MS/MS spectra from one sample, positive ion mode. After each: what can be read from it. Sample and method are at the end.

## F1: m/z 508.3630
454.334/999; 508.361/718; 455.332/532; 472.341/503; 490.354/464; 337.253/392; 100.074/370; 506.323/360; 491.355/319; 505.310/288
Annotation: Ion formula C29H50NO6+; adduct and structure open. Class: Steroids and steroid derivatives. Retention 4.3 min.
Annotated peaks: 508.361 precursor; 490.354 C29H48NO5+ loss of H2O; 472.341 C29H46NO4+ loss of 2 H2O; 454.334 C29H44NO3+ loss of 3 H2O

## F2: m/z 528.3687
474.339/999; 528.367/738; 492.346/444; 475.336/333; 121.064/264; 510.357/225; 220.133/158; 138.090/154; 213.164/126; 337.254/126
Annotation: C32H50NO5+; most likely C32H49NO5 as [M+H]+. No structure assigned. Class: Steroids and steroid derivatives. Retention 4.6 min.
Annotated peaks: 528.367 precursor; 510.357 C32H48NO4+ loss of H2O; 492.346 C32H46NO3+ loss of 2 H2O; 474.339 C32H44NO2+ loss of 3 H2O; 337.254 C24H33O+ loss of C8H17NO4; 220.133 C13H18NO2+; 213.164 C16H21+; 138.090 C8H12NO+; 121.064 C8H9O+
Chance of each structure for C32H49NO5 [M+H]+: 0.06 COc1ccc(CNC(=O)CCC(C)C2CCC3C4C(O)CC5CC(O)CCC5(C)C4CC(O)C23C)cc1; 0.05 Cholyl Tyramine, CC(CCC(=O)NCCc1ccc(O)cc1)C1CCC2C3C(O)CC4CC(O)CCC4(C)C3CC(O)C12C (in silico); 0.05 COc1ccccc1CNC(=O)CCC(C)C1CCC2C3C(O)CC4CC(O)CCC4(C)C3CC(O)C12C; 0.84 not listed

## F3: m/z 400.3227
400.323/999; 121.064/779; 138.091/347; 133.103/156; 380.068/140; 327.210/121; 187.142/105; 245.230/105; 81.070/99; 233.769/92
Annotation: Ion formula C26H42NO2+; adduct and structure open. Retention 6.9 min.
Annotated peaks: 400.323 precursor; 138.091 C8H12NO+; 121.064 C8H9O+; 81.070 C6H9+

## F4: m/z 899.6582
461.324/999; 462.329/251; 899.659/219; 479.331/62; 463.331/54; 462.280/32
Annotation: Ion formula C52H92NaO10+; adduct and structure open. Class: Steroids and steroid derivatives. Retention 4.5 min.

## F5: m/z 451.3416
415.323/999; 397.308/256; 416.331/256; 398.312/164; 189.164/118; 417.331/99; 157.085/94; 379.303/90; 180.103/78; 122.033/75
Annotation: Ion formula C27H47O5+; adduct and structure open. Class: Steroids and steroid derivatives. Retention 5.1 min.
Annotated peaks: 415.323 C27H43O3+ loss of 2 H2O; 397.308 C27H41O2+ loss of 3 H2O; 189.164 C14H21+; 157.085 C8H13O3+

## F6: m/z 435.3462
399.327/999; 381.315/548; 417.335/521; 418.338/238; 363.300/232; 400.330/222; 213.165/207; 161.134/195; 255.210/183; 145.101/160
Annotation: Ion formula C27H47O4+; adduct and structure open. Class: Steroids and steroid derivatives. Retention 4.6 min.
Annotated peaks: 417.335 C27H45O3+ loss of H2O; 399.327 C27H43O2+ loss of 2 H2O; 381.315 C27H41O+ loss of 3 H2O; 213.165 C16H21+; 145.101 C11H13+

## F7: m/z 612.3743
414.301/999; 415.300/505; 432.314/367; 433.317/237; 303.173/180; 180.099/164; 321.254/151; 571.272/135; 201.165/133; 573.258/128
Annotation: Ion formula C32H54NO10+; adduct and structure open. Retention 4.3 min.
Annotated peaks: 433.317 C23H45O7+ loss of C9H9NO3; 432.314 C26H42NO4+ loss of C6H12O6; 415.300 C30H39O+ loss of C2H15NO9; 414.301 C26H40NO3+ loss of C6H14O7; 303.173 C22H23O+; 201.165 C15H21+
Chance of each structure for C32H53NO10 [M+H]+: 0.05 CC(CCC(=O)NCC(=O)O)C1CCC2C3CCC4CC(OC5OC(CO)C(O)C(O)C5O)CCC4(C)C3CC(O)C12C; 0.05 CC(CCC(=O)NCC(=O)O)C1CCC2C3C(O)CC4CC(OC5OC(CO)C(O)C(O)C5O)CCC4(C)C3CCC12C (in silico); 0.90 not listed

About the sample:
Organism: Homo sapiens
Acquired on: impact
Extract: ethanol-water (9:1)
Clinical group: healthy
Method: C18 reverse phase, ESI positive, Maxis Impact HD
Time: day 12
Material: feces
Study: Malawi Legume Study
Tags: Stool, metabolomics
